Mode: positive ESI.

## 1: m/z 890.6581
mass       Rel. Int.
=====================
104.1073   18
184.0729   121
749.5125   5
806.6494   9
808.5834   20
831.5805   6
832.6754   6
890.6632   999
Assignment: Fragment formulas: 808.5834 C46H83NO8P+, 749.5125 C43H74O8P+, 184.0729 C5H15NO4P+, 104.1073 C5H14NO+. [M+H]+ of PC 44:6, C52H92NO8P (rule-based lipid annotation). Retention 475 s.

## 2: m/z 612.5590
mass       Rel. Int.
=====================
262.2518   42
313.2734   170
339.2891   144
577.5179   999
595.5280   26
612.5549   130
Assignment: Ion C37H74NO5+, likely [M+NH4]+ of C37H70O5; structure open. Class: Glycerolipids. (p = 0.97). Retention 482 s.

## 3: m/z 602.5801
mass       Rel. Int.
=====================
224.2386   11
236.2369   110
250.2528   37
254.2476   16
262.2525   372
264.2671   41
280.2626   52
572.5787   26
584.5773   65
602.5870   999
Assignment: Unassigned. Retention 484 s.

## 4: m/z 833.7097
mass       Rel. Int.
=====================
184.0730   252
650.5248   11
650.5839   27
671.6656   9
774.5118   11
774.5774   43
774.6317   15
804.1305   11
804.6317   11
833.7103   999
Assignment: Assigned ions: 650.5839 C37H81NO5P+, 184.0730 C5H15NO4P+. Ion C47H98N2O7P+, likely [M+H]+ of C47H97N2O7P; structure open. (p = 0.91). Retention 488 s.

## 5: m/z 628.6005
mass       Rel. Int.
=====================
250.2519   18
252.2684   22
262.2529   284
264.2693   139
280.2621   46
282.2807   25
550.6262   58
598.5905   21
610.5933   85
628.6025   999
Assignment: Main product ions: 264.2693 C18H34N+, 262.2529 C18H32N+. Cer 42:3;O2, C42H79NO3, [M+H-H2O]+; ceramide by its class-specific fragments. Retention 489 s.

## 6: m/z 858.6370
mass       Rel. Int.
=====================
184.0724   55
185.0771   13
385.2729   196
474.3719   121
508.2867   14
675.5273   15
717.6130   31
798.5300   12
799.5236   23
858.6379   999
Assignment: Composition C51H89NO7P+; not identified further. Class: Glycerophospholipids. (p = 0.97). Retention 498 s.

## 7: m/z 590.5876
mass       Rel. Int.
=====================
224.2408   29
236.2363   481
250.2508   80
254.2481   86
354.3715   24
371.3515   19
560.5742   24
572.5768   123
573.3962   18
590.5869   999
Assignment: Fragment formulas: 572.5768 C39H74NO+, 560.5742 C38H74NO+, 354.3715 C23H48NO+, 254.2481 C16H32NO+, 236.2363 C16H30N+. Composition C39H76NO2+; not identified further. Class: Sphingolipids. (p = 0.99). Retention 499 s.

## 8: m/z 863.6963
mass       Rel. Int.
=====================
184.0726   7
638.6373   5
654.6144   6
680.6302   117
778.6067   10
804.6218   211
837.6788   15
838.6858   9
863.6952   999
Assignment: Peaks explained: 804.6218 C46H88NNaO6P+, 778.6067 C44H86NNaO6P+. Ion C49H97N2NaO6P+, likely [M+Na]+ of C49H97N2O6P; structure open. Class: Sphingolipids. (p = 0.95). Retention 503 s.

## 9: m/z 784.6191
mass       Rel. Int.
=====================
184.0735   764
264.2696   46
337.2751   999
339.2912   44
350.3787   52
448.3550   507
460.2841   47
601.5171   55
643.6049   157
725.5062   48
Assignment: Composition C45H87NO7P+; not identified further. Class: Glycerophospholipids. (p = 0.97). Retention 504 s.

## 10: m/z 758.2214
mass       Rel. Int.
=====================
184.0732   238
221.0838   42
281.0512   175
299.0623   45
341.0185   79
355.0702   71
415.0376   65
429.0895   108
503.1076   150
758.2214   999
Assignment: Unknown. Retention 514 s.

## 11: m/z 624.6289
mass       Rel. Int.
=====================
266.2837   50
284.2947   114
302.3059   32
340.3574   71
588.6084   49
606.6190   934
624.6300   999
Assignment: The precursor loses H2O (water) to 606.6190. [M+H]+ of Cer 40:0;O2, C40H81NO3; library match, given at the level the spectrum supports. Compound class: ceramide. Retention 517 s.

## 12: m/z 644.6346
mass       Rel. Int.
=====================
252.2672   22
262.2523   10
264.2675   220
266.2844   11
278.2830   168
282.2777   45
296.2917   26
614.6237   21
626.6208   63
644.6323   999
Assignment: Fragments: 626.6208 C43H80NO+, 282.2777 C18H36NO+, 278.2830 C19H36N+, 264.2675 C18H34N+. Composition C43H82NO2+; not identified further. Class: Sphingolipids. (p = 0.99). Retention 520 s.

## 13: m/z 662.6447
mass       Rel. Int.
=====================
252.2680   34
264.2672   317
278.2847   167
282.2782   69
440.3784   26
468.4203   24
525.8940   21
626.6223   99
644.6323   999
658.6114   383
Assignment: Fragment formulas: 644.6323 C43H82NO2+, 278.2847 C19H36N+, 264.2672 C18H34N+. Lipid: Cer 43:2;O2 (C43H83NO3, [M+H]+). Retention 520 s.

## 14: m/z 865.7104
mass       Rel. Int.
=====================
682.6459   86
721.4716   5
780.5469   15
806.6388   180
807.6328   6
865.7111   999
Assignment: Lipid SM 44:1;O2 (C49H99N2O6P, [M+Na]+); chains and positions are not fixed. (p = 0.91). Retention 536 s.

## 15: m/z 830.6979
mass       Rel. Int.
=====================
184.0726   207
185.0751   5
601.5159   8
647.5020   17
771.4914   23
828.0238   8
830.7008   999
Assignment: Lipid: PC O-40:1 (C48H96NO7P, [M+H]+). Sum composition; the individual chains are not resolved. Retention 544 s.

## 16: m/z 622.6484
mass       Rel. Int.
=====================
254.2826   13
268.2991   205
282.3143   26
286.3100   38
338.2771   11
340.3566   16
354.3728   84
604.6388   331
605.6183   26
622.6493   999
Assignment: Ion C41H84NO2+, likely [M+H]+ of C41H83NO2; structure open. Class: Fatty Acyls. (p = 0.97). Retention 545 s.
Candidates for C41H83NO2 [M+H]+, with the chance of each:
CCCCCCCCCCCCCCCCCCCCCCC(=O)NC(C)C(O)CCCCCCCCCCCCCCC (in silico) (0.19)
something else (0.81)

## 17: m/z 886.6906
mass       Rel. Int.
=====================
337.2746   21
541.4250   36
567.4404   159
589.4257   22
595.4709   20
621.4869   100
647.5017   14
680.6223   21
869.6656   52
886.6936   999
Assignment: Lipid: TG 54:11 (C57H88O6, [M+NH4]+). Retention 551 s.

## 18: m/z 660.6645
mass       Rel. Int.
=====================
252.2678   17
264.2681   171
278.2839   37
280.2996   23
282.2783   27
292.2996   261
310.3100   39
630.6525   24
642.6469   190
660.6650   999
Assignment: Peaks explained: 310.3100 C20H40NO+, 292.2996 C20H38N+, 264.2681 C18H34N+. Composition C44H86NO2+; not identified further. Class: Sphingolipids. (p = 0.97). Retention 556 s.

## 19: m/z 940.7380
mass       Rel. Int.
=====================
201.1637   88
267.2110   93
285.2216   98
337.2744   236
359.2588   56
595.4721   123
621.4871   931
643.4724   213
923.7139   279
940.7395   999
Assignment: Main product ions: 923.7139 C61H95O6+, 621.4871 C41H65O4+. Lipid: TG 58:12 (C61H94O6, [M+NH4]+). Retention 572 s.

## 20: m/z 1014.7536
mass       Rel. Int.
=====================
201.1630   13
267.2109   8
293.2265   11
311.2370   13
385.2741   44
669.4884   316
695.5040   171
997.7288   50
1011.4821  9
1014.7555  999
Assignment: Fragments: 997.7288 C67H97O6+, 695.5040 C47H67O4+, 669.4884 C45H65O4+, 385.2741 C25H37O3+, 311.2370 C22H31O+, 201.1630 C15H21+. Tentative composition C67H100NO6+. Retention 572 s.

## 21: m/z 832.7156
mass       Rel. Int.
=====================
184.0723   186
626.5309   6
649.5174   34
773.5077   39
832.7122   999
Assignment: Ion C48H99NO7P+, likely [M+H]+ of C48H98NO7P; structure open. Class: Glycerophospholipids. (p = 0.99). Retention 577 s.

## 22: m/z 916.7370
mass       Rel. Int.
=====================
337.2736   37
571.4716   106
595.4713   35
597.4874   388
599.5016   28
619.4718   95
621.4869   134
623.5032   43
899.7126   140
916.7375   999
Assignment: triacylglycerol; TG 56:10; C59H94O6; [M+NH4]+. Retention 577 s.

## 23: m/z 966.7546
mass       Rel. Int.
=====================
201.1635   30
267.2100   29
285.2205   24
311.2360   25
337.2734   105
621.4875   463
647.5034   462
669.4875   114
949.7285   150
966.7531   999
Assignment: Lipid: TG 60:13 (C63H96O6, [M+NH4]+). Retention 577 s.

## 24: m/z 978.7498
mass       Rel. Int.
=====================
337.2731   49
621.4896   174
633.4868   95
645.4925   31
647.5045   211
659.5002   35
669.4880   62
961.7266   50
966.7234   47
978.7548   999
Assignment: Fragment formulas: 647.5045 C43H67O4+, 633.4868 C42H65O4+, 621.4896 C41H65O4+. Level 3: TG 61:14 | C64H96O6 | [M+NH4]+. Retention 578 s.

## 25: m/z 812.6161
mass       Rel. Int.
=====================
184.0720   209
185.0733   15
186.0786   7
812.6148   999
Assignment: Composition C46H87NO8P+; not identified further. Class: Glycerophospholipids. (p = 0.99). Retention 579 s.

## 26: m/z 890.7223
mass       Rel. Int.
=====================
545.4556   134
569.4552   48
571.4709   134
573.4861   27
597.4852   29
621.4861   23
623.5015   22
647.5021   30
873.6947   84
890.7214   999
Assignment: Lipid: TG 54:9 (C57H92O6, [M+NH4]+). Retention 579 s.

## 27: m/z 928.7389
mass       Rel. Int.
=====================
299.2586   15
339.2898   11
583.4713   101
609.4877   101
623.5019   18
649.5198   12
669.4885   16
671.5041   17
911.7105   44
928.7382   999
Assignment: triacylglycerol; TG 57:11; C60H94O6; [M+NH4]+. Retention 582 s.

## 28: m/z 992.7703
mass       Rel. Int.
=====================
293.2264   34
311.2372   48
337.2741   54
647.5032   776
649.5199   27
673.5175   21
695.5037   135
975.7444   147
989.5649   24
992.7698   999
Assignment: Lipid: TG 62:14 (C65H98O6, [M+NH4]+). Only the total of carbons and double bonds is known. Retention 585 s.

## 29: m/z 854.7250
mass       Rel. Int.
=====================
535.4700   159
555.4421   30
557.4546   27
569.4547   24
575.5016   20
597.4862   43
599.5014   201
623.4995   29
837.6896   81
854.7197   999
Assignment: Level 3: TG 51:6 | C54H92O6 | [M+NH4]+. Retention 586 s.

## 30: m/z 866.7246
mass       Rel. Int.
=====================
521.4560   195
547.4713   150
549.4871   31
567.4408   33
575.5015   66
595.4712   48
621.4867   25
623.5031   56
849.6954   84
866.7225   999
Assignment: triacylglycerol; TG 52:7; C55H92O6; [M+NH4]+. Retention 587 s.

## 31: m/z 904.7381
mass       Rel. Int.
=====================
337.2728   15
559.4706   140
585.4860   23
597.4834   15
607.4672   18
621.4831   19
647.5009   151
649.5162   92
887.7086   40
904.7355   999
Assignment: Ion C58H98NO6+, likely [M+NH4]+ of C58H94O6; structure open. Class: Glycerolipids. (p = 0.98). Retention 587 s.

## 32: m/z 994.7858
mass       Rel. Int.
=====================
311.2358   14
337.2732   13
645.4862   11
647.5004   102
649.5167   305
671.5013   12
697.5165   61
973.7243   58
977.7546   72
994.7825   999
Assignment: Level 3: TG 62:13 | C65H100O6 | [M+NH4]+. Retention 593 s.

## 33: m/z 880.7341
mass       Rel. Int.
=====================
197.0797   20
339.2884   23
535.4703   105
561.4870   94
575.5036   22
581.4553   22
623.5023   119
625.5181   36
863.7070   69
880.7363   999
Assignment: Fragment formulas: 863.7070 C56H95O6+, 625.5181 C41H69O4+, 623.5023 C41H67O4+, 561.4870 C36H65O4+, 535.4703 C34H63O4+, 339.2884 C21H39O3+. Level 3: TG 53:7 | C56H94O6 | [M+NH4]+. Retention 594 s.

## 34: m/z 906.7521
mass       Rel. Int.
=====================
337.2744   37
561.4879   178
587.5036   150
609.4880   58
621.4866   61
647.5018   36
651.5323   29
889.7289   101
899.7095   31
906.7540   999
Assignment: Level 3: TG 55:8 | C58H96O6 | [M+NH4]+. Retention 595 s.

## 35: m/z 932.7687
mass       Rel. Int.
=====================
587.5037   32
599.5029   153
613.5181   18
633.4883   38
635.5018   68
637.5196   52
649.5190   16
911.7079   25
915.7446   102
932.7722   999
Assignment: [M+NH4]+ of TG 57:9, C60H98O6 (rule-based lipid annotation). Retention 595 s.

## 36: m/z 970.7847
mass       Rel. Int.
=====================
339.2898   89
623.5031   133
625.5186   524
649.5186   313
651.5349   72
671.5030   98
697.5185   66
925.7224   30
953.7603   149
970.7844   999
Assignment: Fragments: 649.5186 C43H69O4+, 625.5186 C41H69O4+. [M+NH4]+ of TG 60:11, C63H100O6 (rule-based lipid annotation). Retention 603 s.

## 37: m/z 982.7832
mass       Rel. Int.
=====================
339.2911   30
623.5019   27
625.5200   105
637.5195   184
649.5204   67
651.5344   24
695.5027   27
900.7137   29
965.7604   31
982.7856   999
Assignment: Fragment formulas: 637.5195 C42H69O4+, 625.5200 C41H69O4+. Lipid: TG 61:12 (C64H100O6, [M+NH4]+). Retention 603 s.

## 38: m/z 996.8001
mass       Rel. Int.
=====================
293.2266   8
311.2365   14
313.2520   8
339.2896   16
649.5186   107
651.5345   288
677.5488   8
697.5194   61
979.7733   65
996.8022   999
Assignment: [M+NH4]+ of TG 62:12, C65H102O6 (rule-based lipid annotation). Retention 606 s.

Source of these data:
Source: Homo sapiens
Preparation in this study: Serum lipid extraction.
Study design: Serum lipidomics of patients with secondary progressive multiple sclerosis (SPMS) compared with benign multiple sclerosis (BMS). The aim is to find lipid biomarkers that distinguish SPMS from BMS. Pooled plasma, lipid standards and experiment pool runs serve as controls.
Method: LC-QTOF positive mode
Material: serum
Clinical group: benign multiple sclerosis
Project: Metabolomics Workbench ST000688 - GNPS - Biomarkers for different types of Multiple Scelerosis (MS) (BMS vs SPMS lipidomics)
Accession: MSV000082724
